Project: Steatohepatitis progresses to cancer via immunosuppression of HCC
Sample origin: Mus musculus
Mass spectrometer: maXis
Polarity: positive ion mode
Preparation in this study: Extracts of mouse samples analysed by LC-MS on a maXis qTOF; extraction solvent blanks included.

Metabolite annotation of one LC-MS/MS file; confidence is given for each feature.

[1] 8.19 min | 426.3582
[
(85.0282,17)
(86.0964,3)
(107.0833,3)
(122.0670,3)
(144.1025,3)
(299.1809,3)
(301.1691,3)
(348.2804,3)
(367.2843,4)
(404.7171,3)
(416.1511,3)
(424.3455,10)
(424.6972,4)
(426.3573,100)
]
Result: Level 3: CAR 18:1 | C25H47NO4 | [M+H]+. Double-bond position and branching are not determined.
Peaks: 85.0282 = C4H5O2+; 86.0964 = C5H12N+; 144.1025 = C7H14NO2+; 367.2843 = C22H39O4+ (C3H9N lost); 426.3573 = C25H48NO4+ (precursor)

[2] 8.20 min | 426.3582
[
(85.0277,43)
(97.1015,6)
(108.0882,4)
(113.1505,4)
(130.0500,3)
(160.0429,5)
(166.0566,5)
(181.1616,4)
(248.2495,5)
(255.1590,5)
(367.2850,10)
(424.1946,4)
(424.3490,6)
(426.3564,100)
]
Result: Ion formula C25H48NO4+; adduct and structure open. Likely class: Fatty Acyls. (p = 0.91).
Peaks: 85.0277 = C4H5O2+; 97.1015 = C7H13+; 130.0500 = C5H8NO3+; 255.1590 = C14H23O4+; 367.2850 = C22H39O4+ (C3H9N lost); 426.3564 = C25H48NO4+ (precursor)

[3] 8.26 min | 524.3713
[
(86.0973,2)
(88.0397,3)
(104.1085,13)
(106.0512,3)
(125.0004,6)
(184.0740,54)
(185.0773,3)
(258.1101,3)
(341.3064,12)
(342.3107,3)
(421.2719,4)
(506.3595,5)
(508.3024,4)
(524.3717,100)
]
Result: lysophosphatidylcholine; LPC 18:0; C26H54NO7P; [M+H]+.
Peaks: 88.0397 = C3H6NO2+; 104.1085 = C5H14NO+; 106.0512 = C3H8NO3+; 125.0004 = C2H6O4P+; 341.3064 = C21H41O3+; 421.2719 = C21H42O6P+; 506.3595 = C26H53NO6P+ (H2O lost); 524.3717 = C26H55NO7P+ (precursor)

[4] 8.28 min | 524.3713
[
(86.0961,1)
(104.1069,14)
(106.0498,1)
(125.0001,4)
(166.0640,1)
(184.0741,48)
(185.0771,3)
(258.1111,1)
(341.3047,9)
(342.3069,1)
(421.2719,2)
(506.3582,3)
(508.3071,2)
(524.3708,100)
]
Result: lysophosphatidylcholine; LPC 18:0; C26H54NO7P; [M+H]+.
Peaks: 104.1069 = C5H14NO+; 125.0001 = C2H6O4P+; 341.3047 = C21H41O3+; 421.2719 = C21H42O6P+; 506.3582 = C26H53NO6P+ (H2O lost); 524.3708 = C26H55NO7P+ (precursor)

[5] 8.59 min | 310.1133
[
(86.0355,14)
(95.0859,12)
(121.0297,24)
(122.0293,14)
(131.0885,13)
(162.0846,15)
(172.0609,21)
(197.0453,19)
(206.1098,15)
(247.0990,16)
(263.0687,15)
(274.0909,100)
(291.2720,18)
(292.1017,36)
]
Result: Ion formula C11H20NO9+; adduct and structure open. (p = 0.98).
Candidates for C11H19NO9 [M+H]+, with the chance of each: Aceneuramic acid, CC(=O)NC(C(O)CC(=O)C(=O)O)C(O)C(O)C(O)CO (0.26); N-acetylneuraminate, CC(=O)NC1C(O)CC(O)(C(=O)O)OC1C(O)C(O)CO (0.14); CC(=O)NC(C(O)C(O)CO)C1OC(O)(C(=O)O)CC1O (0.11); something else (0.49)
Peaks: 95.0859 = C7H11+; 121.0297 = C7H5O2+; 172.0609 = C7H10NO4+; 197.0453 = C9H9O5+; 274.0909 = C11H16NO7+ (2 H2O lost); 292.1017 = C11H18NO8+ (H2O lost)

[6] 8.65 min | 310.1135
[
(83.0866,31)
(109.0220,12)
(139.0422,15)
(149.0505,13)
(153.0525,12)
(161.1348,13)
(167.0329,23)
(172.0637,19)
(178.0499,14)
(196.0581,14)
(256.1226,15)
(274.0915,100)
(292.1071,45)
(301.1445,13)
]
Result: Ion formula C11H20NO9+; adduct and structure open. (p = 0.97).
Candidates for C11H19NO9 [M+H]+, with the chance of each: N-acetylneuraminate, CC(=O)NC1C(O)CC(O)(C(=O)O)OC1C(O)C(O)CO (0.26); CC(=O)NC(C(O)C(O)CO)C1OC(O)(C(=O)O)CC1O (0.20); Aceneuramic acid, CC(=O)NC(C(O)CC(=O)C(=O)O)C(O)C(O)C(O)CO (0.13); CC(=O)NC1C(O)CC2(OC1C(O)C(O)CO)OC2(O)O (0.13); something else (0.28)
Peaks: 83.0866 = C6H11+; 167.0329 = C8H7O4+; 178.0499 = C9H8NO3+; 274.0915 = C11H16NO7+ (2 H2O lost)

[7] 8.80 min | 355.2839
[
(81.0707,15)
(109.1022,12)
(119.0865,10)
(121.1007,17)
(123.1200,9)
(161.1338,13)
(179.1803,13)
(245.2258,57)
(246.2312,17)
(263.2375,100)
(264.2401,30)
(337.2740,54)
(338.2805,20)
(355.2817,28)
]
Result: Lipid MG 18:2 (C21H38O4, [M+H]+), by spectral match. Double-bond position and branching are not determined.
Peaks: 81.0707 = C6H9+; 109.1022 = C8H13+; 119.0865 = C9H11+; 121.1007 = C9H13+; 161.1338 = C12H17+; 179.1803 = C13H23+; 245.2258 = C18H29+; 263.2375 = C18H31O+ (C3H8O3 lost); 337.2740 = C21H37O3+ (H2O lost); 355.2817 = C21H39O4+ (precursor)

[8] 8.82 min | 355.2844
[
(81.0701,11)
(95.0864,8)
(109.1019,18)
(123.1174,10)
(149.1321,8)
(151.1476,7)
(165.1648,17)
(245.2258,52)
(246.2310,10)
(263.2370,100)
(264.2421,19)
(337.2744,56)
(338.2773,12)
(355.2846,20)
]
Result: [M+H]+ of MG 18:2, C21H38O4; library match, given at the level the spectrum supports.
Peaks: 81.0701 = C6H9+; 95.0864 = C7H11+; 109.1019 = C8H13+; 123.1174 = C9H15+; 149.1321 = C11H17+; 151.1476 = C11H19+; 165.1648 = C12H21+; 245.2258 = C18H29+; 263.2370 = C18H31O+ (C3H8O3 lost); 337.2744 = C21H37O3+ (H2O lost); 355.2846 = C21H39O4+ (precursor)

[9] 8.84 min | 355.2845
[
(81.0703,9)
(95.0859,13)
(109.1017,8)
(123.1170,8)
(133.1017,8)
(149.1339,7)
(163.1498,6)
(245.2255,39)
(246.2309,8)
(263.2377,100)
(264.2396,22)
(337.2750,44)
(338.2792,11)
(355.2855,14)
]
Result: [M+H]+ of MG 18:2, C21H38O4; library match, given at the level the spectrum supports.
Peaks: 81.0703 = C6H9+; 95.0859 = C7H11+; 109.1017 = C8H13+; 123.1170 = C9H15+; 133.1017 = C10H13+; 149.1339 = C11H17+; 163.1498 = C12H19+; 245.2255 = C18H29+; 263.2377 = C18H31O+ (C3H8O3 lost); 337.2750 = C21H37O3+ (H2O lost); 355.2855 = C21H39O4+ (precursor)

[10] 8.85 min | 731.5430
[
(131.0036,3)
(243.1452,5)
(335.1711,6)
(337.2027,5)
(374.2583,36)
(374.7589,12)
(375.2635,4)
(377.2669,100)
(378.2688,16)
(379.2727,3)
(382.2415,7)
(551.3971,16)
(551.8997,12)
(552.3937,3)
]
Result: Ion formula C42H76NaO8+; adduct and structure open. (p = 0.99).
Peaks: 337.2027 = C19H29O5+

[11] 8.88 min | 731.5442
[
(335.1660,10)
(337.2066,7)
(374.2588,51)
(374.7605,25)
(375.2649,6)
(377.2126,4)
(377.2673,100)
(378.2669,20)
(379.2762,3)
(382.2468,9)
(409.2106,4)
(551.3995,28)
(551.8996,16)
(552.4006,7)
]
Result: Ion formula C42H76NaO8+; adduct and structure open. (p = 0.99).
Peaks: 551.3995 = C32H55O7+

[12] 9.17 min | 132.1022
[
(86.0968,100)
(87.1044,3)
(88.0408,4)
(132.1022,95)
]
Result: C6H14NO2+; most likely C6H13NO2 as [M+H]+. No structure assigned. Likely class: Carboxylic acids and derivatives. (p = 0.99).
Candidates for C6H13NO2 [M+H]+, with the chance of each: Leucine, CC(C)CC(N)C(=O)O (0.25); Isoleucine, CCC(C)C(N)C(=O)O (0.06); something else (0.69)
Peaks: 86.0968 = C5H12N+ (CH2O2 lost); 132.1022 = C6H14NO2+ (precursor)

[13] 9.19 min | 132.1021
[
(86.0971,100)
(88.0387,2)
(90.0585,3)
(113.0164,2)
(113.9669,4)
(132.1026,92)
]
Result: C6H14NO2+; most likely C6H13NO2 as [M+H]+. No structure assigned. Likely class: Carboxylic acids and derivatives. (p = 0.99).
Candidates for C6H13NO2 [M+H]+, with the chance of each: Leucine, CC(C)CC(N)C(=O)O (0.25); Isoleucine, CCC(C)C(N)C(=O)O (0.06); something else (0.69)
Peaks: 86.0971 = C5H12N+ (CH2O2 lost); 132.1026 = C6H14NO2+ (precursor)

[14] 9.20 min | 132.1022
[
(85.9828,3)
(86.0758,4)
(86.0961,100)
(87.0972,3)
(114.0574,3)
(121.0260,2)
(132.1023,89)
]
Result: C6H14NO2+; most likely C6H13NO2 as [M+H]+. No structure assigned. (p = 0.97).
Candidates for C6H13NO2 [M+H]+, with the chance of each: Leucine, CC(C)CC(N)C(=O)O (0.28); something else (0.72)
Peaks: 86.0961 = C5H12N+ (CH2O2 lost); 132.1023 = C6H14NO2+ (precursor)

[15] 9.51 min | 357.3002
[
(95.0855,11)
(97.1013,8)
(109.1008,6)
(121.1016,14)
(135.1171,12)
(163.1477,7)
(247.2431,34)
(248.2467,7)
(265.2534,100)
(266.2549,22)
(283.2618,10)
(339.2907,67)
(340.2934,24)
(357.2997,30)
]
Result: [M+H]+ of MG 18:1, C21H40O4; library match, given at the level the spectrum supports. Double-bond position and branching are not determined. (monoacylglycerol).
Peaks: 95.0855 = C7H11+; 97.1013 = C7H13+; 109.1008 = C8H13+; 121.1016 = C9H13+; 135.1171 = C10H15+; 163.1477 = C12H19+; 247.2431 = C18H31+; 265.2534 = C18H33O+ (C3H8O3 lost); 283.2618 = C18H35O2+ (C3H6O2 lost); 339.2907 = C21H39O3+ (H2O lost); 357.2997 = C21H41O4+ (precursor)

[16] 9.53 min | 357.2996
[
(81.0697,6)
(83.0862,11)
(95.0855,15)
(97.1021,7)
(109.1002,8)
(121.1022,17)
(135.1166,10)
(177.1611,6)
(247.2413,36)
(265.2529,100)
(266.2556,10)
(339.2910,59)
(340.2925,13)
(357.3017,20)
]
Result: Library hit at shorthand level: MG 18:1 | C21H40O4 | [M+H]+.
Peaks: 81.0697 = C6H9+; 83.0862 = C6H11+; 95.0855 = C7H11+; 97.1021 = C7H13+; 109.1002 = C8H13+; 121.1022 = C9H13+; 135.1166 = C10H15+; 247.2413 = C18H31+; 265.2529 = C18H33O+ (C3H8O3 lost); 339.2910 = C21H39O3+ (H2O lost); 357.3017 = C21H41O4+ (precursor)

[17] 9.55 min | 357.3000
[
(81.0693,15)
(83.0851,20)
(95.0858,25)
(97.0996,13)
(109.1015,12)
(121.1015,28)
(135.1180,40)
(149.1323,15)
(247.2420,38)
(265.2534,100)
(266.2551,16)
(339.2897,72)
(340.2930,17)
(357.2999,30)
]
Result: Lipid MG 18:1 (C21H40O4, [M+H]+), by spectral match. Double-bond position and branching are not determined.
Peaks: 81.0693 = C6H9+; 83.0851 = C6H11+; 95.0858 = C7H11+; 97.0996 = C7H13+; 109.1015 = C8H13+; 121.1015 = C9H13+; 135.1180 = C10H15+; 149.1323 = C11H17+; 247.2420 = C18H31+; 265.2534 = C18H33O+ (C3H8O3 lost); 339.2897 = C21H39O3+ (H2O lost); 357.2999 = C21H41O4+ (precursor)

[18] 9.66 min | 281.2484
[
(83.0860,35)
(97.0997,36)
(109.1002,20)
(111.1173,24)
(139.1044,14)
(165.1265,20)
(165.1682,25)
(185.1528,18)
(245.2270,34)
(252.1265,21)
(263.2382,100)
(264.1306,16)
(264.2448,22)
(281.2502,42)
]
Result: Ion formula C18H33O2+; adduct and structure open. (p = 1.00).
Peaks: 83.0860 = C6H11+; 97.0997 = C7H13+; 109.1002 = C8H13+; 111.1173 = C8H15+; 165.1265 = C11H17O+; 185.1528 = C11H21O2+ (C7H12 lost); 245.2270 = C18H29+ (2 H2O lost); 263.2382 = C18H31O+ (H2O lost); 281.2502 = C18H33O2+ (precursor)

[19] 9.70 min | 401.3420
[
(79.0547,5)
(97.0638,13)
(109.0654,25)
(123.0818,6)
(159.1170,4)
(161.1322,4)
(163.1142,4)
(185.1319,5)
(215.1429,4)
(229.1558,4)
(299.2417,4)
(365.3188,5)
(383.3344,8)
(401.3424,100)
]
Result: Ion formula C27H45O2+; adduct and structure open. Likely class: Steroids and steroid derivatives. (p = 0.99).
Peaks: 79.0547 = C6H7+; 97.0638 = C6H9O+; 109.0654 = C7H9O+; 123.0818 = C8H11O+; 159.1170 = C12H15+; 161.1322 = C12H17+; 185.1319 = C14H17+; 215.1429 = C15H19O+; 365.3188 = C27H41+ (2 H2O lost); 383.3344 = C27H43O+ (H2O lost); 401.3424 = C27H45O2+ (precursor)

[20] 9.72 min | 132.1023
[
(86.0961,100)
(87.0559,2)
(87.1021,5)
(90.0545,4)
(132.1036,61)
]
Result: C6H14NO2+; most likely C6H13NO2 as [M+H]+. No structure assigned. Likely class: Carboxylic acids and derivatives. (p = 0.99).
Candidates for C6H13NO2 [M+H]+, with the chance of each: Leucine, CC(C)CC(N)C(=O)O (0.50); 2-(propylamino)propanoic acid, CCCNC(C)C(=O)O (0.04); 2-(propan-2-ylamino)propanoic acid, CC(C)NC(C)C(=O)O (0.04); something else (0.42)
Peaks: 86.0961 = C5H12N+ (CH2O2 lost); 90.0545 = C3H8NO2+ (C3H6 lost); 132.1036 = C6H14NO2+ (precursor)
